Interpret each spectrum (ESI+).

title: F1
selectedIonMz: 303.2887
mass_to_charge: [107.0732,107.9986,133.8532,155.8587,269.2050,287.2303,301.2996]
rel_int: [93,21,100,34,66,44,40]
Not annotated. RT = 30.8 min

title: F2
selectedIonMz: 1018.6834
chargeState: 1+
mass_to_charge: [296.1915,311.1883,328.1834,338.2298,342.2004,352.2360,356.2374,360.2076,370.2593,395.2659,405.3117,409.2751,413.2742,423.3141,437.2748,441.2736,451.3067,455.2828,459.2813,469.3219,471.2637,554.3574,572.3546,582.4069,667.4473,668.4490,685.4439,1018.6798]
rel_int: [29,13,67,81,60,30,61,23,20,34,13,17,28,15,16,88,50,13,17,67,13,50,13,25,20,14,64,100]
assignment: ["C10H26N5O5+",null,null,null,null,null,null,null,null,null,null,null,null,null,null,null,null,null,null,null,null,null,null,null,null,null,null,"precursor"]
Ion formula C53H92N7O12+; adduct and structure open. Another ion of the same compound would help confirm this. RT = 30.9 min

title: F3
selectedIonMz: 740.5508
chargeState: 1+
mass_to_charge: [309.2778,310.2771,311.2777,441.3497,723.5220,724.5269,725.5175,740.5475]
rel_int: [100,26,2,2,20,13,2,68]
assignment: ["C20H37O2+",null,null,null,"C38H75O12+",null,null,"precursor"]
Ion C38H78NO12+, likely [M+NH4]+ of C38H74O12; structure open. Likely class: Fatty Acyls. RT = 31.3 min.
Ranked candidates for C38H74O12 [M+NH4]+: CCCCCCCCC=CCCCCCCCC(=O)OCCOCCOCCOCCOCCOCCOCCOCCOCCOCCO (in silico): 0.19 | something else: 0.81

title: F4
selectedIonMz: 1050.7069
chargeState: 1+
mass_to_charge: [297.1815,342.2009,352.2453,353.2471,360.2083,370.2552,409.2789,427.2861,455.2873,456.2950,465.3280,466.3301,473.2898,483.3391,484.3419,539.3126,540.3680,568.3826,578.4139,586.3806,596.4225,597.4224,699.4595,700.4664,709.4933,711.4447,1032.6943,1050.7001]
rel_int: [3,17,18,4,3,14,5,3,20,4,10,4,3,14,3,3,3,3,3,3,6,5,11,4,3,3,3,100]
assignment: [null,null,null,null,null,null,null,null,null,null,null,null,null,null,null,null,null,null,null,null,null,null,null,null,null,null,"C54H94N7O12+","precursor"]
Ion C54H96N7O13+, likely [M+H]+ of C54H95N7O13; structure open. RT = 31.5 min

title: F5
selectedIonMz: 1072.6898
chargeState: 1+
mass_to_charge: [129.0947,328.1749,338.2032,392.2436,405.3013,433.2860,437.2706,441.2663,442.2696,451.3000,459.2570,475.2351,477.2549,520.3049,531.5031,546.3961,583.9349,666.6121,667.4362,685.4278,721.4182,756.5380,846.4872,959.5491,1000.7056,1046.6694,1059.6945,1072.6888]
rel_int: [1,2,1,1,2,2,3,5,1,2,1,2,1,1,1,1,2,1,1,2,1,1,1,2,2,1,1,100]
Ion C54H95N7NaO13+, likely [M+Na]+ of C54H95N7O13; structure open. Another ion of the same compound would help confirm this. RT = 31.6 min

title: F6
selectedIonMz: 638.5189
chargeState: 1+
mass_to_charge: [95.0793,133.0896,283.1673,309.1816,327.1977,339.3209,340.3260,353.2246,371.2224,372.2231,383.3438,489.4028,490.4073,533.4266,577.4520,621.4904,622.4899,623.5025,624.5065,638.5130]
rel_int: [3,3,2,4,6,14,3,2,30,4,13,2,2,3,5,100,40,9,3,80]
assignment: [null,null,null,null,null,"C22H43O2+",null,null,"C16H35O9+",null,null,null,null,null,null,"C34H69O9+","C33H68NO9+",null,null,"precursor"]
Ion formula C34H72NO9+; adduct and structure open. RT = 33.1 min

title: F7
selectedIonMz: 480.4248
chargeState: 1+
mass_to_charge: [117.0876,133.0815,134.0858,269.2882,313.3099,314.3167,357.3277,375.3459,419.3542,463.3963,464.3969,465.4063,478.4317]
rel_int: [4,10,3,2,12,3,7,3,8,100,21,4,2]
assignment: [null,null,null,null,null,null,null,null,null,"C26H55O6+",null,null,null]
Ion C26H58NO6+, likely [M+NH4]+ of C26H54O6; structure open. Likely class: Organooxygen compounds. RT = 33.2 min.
Ranked candidates for C26H54O6 [M+NH4]+: 2-[2-[2-[2-(2-hexadecoxyethoxy)ethoxy]ethoxy]ethoxy]ethanol, CCCCCCCCCCCCCCCCOCCOCCOCCOCCOCCO: 0.46 | something else: 0.54

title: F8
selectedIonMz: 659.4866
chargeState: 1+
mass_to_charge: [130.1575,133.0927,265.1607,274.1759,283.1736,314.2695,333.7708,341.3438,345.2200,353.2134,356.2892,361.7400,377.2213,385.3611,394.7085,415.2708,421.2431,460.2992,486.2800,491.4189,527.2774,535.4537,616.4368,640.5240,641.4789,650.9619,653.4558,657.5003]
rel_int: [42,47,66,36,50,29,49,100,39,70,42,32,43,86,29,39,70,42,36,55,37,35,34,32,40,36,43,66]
assignment: ["C8H20N+",null,null,null,null,"C16H33FN5+",null,null,null,null,null,null,"C17H26FN8O+",null,null,null,"C19H30FN8O2+",null,null,null,null,null,"C32H55FN9O2+",null,"C34H58FN10O+",null,null,null]
Formula only (level 4): C34H59FN10O2, [M+H]+. RT = 34.5 min

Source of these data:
Organism: Bacillus velezensis
MS platform: micrOTOF-Q II
Medium: A1 liquid medium
Material: bacterial culture extract
Extract: ethyl acetate
Insecticidal activity class: C
Method: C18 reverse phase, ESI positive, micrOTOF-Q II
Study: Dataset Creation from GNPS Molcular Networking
